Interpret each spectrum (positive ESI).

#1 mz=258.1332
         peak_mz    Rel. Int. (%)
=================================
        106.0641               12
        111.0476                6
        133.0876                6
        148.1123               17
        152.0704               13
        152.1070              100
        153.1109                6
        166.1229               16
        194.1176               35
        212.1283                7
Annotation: C12H20NO5+; most likely C12H19NO5 as [M+H]+. No structure assigned. Estimated probability 0.85. Elutes at 3.2 min.
Assigned peaks: 212.1283 = C11H18NO3+ (loss of CH2O2); 194.1176 = C11H16NO2+ (loss of CH2O2 + H2O); 166.1229 = C10H16NO+ (loss of C2H4O4); 152.1070 = C9H14NO+; 152.0704 = C8H10NO2+; 148.1123 = C10H14N+

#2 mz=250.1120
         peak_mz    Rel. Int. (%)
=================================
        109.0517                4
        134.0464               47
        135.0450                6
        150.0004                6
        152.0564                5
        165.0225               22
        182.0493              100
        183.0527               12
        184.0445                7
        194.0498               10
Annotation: C11H16N5S+; most likely C11H15N5S as [M+H]+. No structure assigned. Likely class: Imidazopyrimidines. Estimated probability 0.97. Elutes at 4.5 min.
Ranked candidates for C11H15N5S [M+H]+: 0.34 N-(3-methylbut-2-enyl)-2-methylsulfanyl-7H-purin-6-amine, CSc1nc(NCC=C(C)C)c2[nH]cnc2n1; 0.66 something else
Assigned peaks: 194.0498 = C7H8N5S+ (loss of C4H8); 182.0493 = C6H8N5S+ (loss of C5H8); 165.0225 = C6H5N4S+ (loss of C5H11N); 134.0464 = C5H4N5+; 109.0517 = C4H5N4+

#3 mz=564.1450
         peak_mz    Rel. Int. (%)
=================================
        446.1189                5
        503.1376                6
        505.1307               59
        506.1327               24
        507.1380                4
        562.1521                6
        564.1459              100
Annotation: Level 4: C23H24Cl2FN9O3 | [M+H]+. Elutes at 4.9 min.

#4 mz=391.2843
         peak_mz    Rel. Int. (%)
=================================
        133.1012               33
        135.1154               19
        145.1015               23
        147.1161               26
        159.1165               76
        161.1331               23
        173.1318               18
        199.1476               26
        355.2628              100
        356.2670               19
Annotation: C24H39O4+; most likely C24H38O4 as [M+H]+. No structure assigned. Likely class: Steroids and steroid derivatives. Estimated probability 0.79. Elutes at 5.0 min.
Ranked candidates for C24H38O4 [M+H]+: 0.09 CC(CCC(=O)O)C1CCC2C3CC(=O)C4CC(O)CCC4(C)C3CCC12C; 0.05 3beta,7beta-Dihydroxychol-5-en-24-oic Acid, CC(CCC(=O)O)C1CCC2C3C(O)C=C4CC(O)CCC4(C)C3CCC12C; 0.86 something else
Assigned peaks: 355.2628 = C24H35O2+ (loss of 2 H2O); 199.1476 = C15H19+; 173.1318 = C13H17+; 161.1331 = C12H17+; 159.1165 = C12H15+; 147.1161 = C11H15+; 145.1015 = C11H13+; 133.1012 = C10H13+

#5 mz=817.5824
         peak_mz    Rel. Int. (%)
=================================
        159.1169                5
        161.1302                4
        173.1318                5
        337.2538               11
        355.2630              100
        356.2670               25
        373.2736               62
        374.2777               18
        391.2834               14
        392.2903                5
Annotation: The ion is C48H81O10+. Likely class: Steroids and steroid derivatives. Estimated probability 1.00. Elutes at 5.0 min.
Ranked candidates for C24H40O5 [2M+H]+: 0.30 cholic acid, CC(CCC(=O)O)C1CCC2C3C(O)CC4CC(O)CCC4(C)C3CC(O)C12C; 0.70 something else
Assigned peaks: 391.2834 = C24H39O4+; 373.2736 = C24H37O3+; 355.2630 = C24H35O2+; 337.2538 = C24H33O+; 173.1318 = C13H17+; 159.1169 = C12H15+

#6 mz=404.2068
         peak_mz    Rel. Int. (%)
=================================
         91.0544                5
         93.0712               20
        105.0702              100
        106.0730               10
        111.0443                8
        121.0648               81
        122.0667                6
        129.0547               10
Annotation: C22H30NO6+; most likely C22H26O6 as [M+NH4]+. No structure assigned. Estimated probability 0.95. Elutes at 5.3 min.
Ranked candidates for C22H26O6 [M+NH4]+: 0.47 Cc1ccc(C2OC3COC(c4ccc(C)cc4)OC3C(C(O)CO)O2)cc1; 0.09 Cc1ccc(C2OCC(C(O)C(O)C3COC(c4ccc(C)cc4)O3)O2)cc1; 0.04 Cc1ccccc1C1OC2COC(c3ccccc3C)OC2C(C(O)CO)O1; 0.03 Cc1ccc(C2OCC(C3OC(c4ccc(C)cc4)OC3C(O)CO)O2)cc1; 0.37 something else
Assigned peaks: 129.0547 = C6H9O3+; 121.0648 = C8H9O+; 111.0443 = C6H7O2+; 105.0702 = C8H9+; 91.0544 = C7H7+

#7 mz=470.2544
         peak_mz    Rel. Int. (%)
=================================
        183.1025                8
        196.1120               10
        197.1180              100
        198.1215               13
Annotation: No annotation. Elutes at 5.7 min.

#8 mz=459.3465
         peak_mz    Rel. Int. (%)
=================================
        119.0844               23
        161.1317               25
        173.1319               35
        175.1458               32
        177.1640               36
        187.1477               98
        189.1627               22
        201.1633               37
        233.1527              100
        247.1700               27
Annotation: C29H47O4+; most likely C29H46O4 as [M+H]+. No structure assigned. Likely class: Prenol lipids. Estimated probability 0.98. Elutes at 6.1 min.
Assigned peaks: 247.1700 = C16H23O2+; 233.1527 = C15H21O2+; 201.1633 = C15H21+; 187.1477 = C14H19+; 177.1640 = C13H21+; 173.1319 = C13H17+; 161.1317 = C12H17+

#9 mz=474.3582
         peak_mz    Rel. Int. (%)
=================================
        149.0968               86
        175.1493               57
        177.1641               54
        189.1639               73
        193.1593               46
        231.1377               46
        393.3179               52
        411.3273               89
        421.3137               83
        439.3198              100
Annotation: C29H48NO4+; most likely C29H44O4 as [M+NH4]+. No structure assigned. Estimated probability 0.96. Elutes at 6.6 min.
Ranked candidates for C29H44O4 [M+NH4]+: 0.06 CC(C)=CCCC1=C2C(CC3(C)C2CC(O)C2C4(C)CCC(O)C(C)C4CCC23C)OC1=O; 0.03 30-Norhederagenin, C=C1CCC2(C(=O)O)CCC3(C)C(=CCC4C5(C)CCC(O)C(C)(CO)C5CCC43C)C2C1; 0.03 CC1CCCC2(C(=O)O)CCC3(C)C(=CCC4C5(C)CC(=O)C(O)C(C)(C)C5CCC43C)C12; 0.88 something else
Assigned peaks: 439.3198 = C29H43O3+ (loss of H2O + NH3); 411.3273 = C28H43O2+ (loss of CH5NO2); 231.1377 = C15H19O2+; 193.1593 = C13H21O+; 189.1639 = C14H21+; 177.1641 = C13H21+; 149.0968 = C10H13O+

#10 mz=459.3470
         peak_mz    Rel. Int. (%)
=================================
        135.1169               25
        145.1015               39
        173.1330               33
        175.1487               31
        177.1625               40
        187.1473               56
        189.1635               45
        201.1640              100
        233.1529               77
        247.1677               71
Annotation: C29H47O4+; most likely C29H46O4 as [M+H]+. No structure assigned. Likely class: Prenol lipids. Estimated probability 0.96. Elutes at 6.7 min.
Assigned peaks: 233.1529 = C15H21O2+; 201.1640 = C15H21+; 189.1635 = C14H21+; 187.1473 = C14H19+; 175.1487 = C13H19+; 173.1330 = C13H17+; 145.1015 = C11H13+; 135.1169 = C10H15+

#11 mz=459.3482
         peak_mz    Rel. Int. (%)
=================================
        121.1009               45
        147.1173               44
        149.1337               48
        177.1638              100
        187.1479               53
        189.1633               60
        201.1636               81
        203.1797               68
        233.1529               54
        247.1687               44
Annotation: C29H47O4+; most likely C29H46O4 as [M+H]+. No structure assigned. Likely class: Prenol lipids. Estimated probability 0.97. Elutes at 6.8 min.
Assigned peaks: 247.1687 = C16H23O2+; 233.1529 = C15H21O2+; 203.1797 = C15H23+; 201.1636 = C15H21+; 189.1633 = C14H21+; 187.1479 = C14H19+; 177.1638 = C13H21+; 147.1173 = C11H15+; 121.1009 = C9H13+

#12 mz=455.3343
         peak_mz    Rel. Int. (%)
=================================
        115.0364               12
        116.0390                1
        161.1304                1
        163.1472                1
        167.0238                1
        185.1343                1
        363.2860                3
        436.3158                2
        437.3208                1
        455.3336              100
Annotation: C24H48NaO6+; most likely C24H48O6 as [M+Na]+. No structure assigned. Likely class: Fatty Acyls. Estimated probability 0.93. Elutes at 7.2 min.
Assigned peaks: 455.3336 = C24H48NaO6+ (precursor); 363.2860 = C21H40NaO3+ (loss of C3H8O3); 163.1472 = C12H19+; 115.0364 = C3H8NaO3+

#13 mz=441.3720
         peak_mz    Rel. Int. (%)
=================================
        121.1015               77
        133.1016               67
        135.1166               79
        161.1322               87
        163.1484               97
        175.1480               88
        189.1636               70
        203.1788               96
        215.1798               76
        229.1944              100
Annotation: Neutral formula C30H48O2 ([M+H]+); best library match Soyaspongenol C, SMILES CC1(C)C=CC2(C)CCC3(C)C(=CCC4C5(C)CCC(O)C(C)(CO)C5CCC43C)C2C1. Belongs to Lipids and lipid-like molecules / Prenol lipids. Elutes at 7.3 min.
Assigned peaks: 229.1944 = C17H25+; 215.1798 = C16H23+; 203.1788 = C15H23+; 189.1636 = C14H21+; 175.1480 = C13H19+; 163.1484 = C12H19+; 161.1322 = C12H17+; 135.1166 = C10H15+; 133.1016 = C10H13+; 121.1015 = C9H13+

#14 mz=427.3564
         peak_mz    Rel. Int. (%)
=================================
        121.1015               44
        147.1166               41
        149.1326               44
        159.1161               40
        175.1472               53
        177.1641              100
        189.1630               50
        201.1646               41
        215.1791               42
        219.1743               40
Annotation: The ion is C29H47O2+. Estimated probability 1.00. Elutes at 7.5 min.
Assigned peaks: 219.1743 = C15H23O+; 215.1791 = C16H23+; 201.1646 = C15H21+; 189.1630 = C14H21+; 177.1641 = C13H21+; 175.1472 = C13H19+; 159.1161 = C12H15+; 149.1326 = C11H17+; 147.1166 = C11H15+; 121.1015 = C9H13+

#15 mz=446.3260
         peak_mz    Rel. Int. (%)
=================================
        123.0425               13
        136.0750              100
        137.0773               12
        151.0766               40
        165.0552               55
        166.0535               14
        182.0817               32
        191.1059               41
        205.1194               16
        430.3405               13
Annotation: The ion is C27H44NO4+. Likely class: Carboxylic acids and derivatives. Estimated probability 1.00. Elutes at 7.6 min.
Assigned peaks: 191.1059 = C12H15O2+; 182.0817 = C9H12NO3+; 165.0552 = C9H9O3+; 136.0750 = C8H10NO+

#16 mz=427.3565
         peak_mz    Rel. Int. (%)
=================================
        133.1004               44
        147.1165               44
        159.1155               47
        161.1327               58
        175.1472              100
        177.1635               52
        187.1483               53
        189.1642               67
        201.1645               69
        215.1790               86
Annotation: The ion is C29H47O2+. Estimated probability 1.00. Elutes at 8.4 min.
Assigned peaks: 215.1790 = C16H23+; 201.1645 = C15H21+; 189.1642 = C14H21+; 187.1483 = C14H19+; 177.1635 = C13H21+; 175.1472 = C13H19+; 161.1327 = C12H17+; 147.1165 = C11H15+; 133.1004 = C10H13+

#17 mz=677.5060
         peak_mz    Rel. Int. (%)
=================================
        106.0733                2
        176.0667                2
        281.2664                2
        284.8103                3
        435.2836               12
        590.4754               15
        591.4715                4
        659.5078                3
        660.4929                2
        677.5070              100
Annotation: C37H70N2NaO7+; most likely C37H70N2O7 as [M+Na]+. No structure assigned. Likely class: Carboxylic acids and derivatives. Estimated probability 0.94. Elutes at 10.0 min.
Ranked candidates for C37H70N2O7 [M+Na]+: 0.48 CC(C)CCCCCCCCCCCC(=O)OC(CCCCCCCCCCCC(C)C)CC(=O)NCC(=O)NC(CO)C(=O)O; 0.07 NAGlySer 15:0/17:0, CCCCCCCCCCCCCCC(=O)OC(CCCCCCCC)CCCCCCCC(=O)NCC(=O)NC(CO)C(=O)O; 0.05 CCCC(C)CCCCCCCCCC(CC(=O)NCC(=O)NC(CO)C(=O)O)OC(=O)CCCCCCCCCCCC(C)C; 0.40 something else
Assigned peaks: 677.5070 = C37H70N2NaO7+ (precursor); 590.4754 = C34H65NNaO5+ (loss of C3H5NO2); 435.2836 = C22H40N2NaO5+

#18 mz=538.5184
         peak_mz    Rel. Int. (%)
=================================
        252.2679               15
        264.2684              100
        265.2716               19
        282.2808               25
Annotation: Lipid: Cer 18:1;O2/16:0 (C34H67NO3, [M+H]+). Elutes at 10.5 min.
Assigned peaks: 264.2684 = C18H34N+; 252.2679 = C17H34N+

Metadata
Sample origin: Mus musculus
MS platform: impact
Material: caecum tissue
Health: healthy
Method: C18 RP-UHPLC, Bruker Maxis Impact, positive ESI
Extract: methanol-water (1:1)
Title: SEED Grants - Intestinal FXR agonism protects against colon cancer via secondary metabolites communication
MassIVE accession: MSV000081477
